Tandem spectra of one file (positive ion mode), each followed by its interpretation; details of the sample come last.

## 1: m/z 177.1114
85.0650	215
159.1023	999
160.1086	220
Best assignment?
Ion formula C8H17O4+; adduct and structure open. May be an in-source fragment. Observed at 2.5 min.
Annotated peaks: 159.1023 = C8H15O3+ (loss of H2O); 85.0650 = C5H9O+ (loss of C3H8O3)

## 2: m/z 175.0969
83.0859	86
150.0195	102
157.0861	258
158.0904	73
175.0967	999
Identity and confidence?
C8H15O4+; most likely C8H14O4 as [M+H]+. No structure assigned. Observed at 2.6 min.
Structure candidates for C8H14O4 [M+H]+, most likely first: Suberic acid, O=C(O)CCCCCCC(=O)O 0.36; other 0.64
Annotated peaks: 175.0967 = C8H15O4+ precursor; 157.0861 = C8H13O3+ (loss of H2O); 83.0859 = C6H11+ (loss of C2H4O4)

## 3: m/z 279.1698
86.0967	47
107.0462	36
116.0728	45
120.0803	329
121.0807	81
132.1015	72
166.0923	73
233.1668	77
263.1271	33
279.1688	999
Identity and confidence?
C15H23N2O3+; most likely C15H22N2O3 as [M+H]+. No structure assigned. Observed at 2.7 min.
Annotated peaks: 279.1688 = C15H23N2O3+ precursor; 132.1015 = C6H14NO2+; 120.0803 = C8H10N+; 107.0462 = C2H7N2O3+; 86.0967 = C5H12N+

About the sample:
Organism or sample type: Homo sapiens
Acquired on: maXis
Preparation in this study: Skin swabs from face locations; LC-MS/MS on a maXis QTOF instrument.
Sample: material: facial skin swab; time: day 14, 0 hours after use; treatment: Colgate facial cleanser
Project: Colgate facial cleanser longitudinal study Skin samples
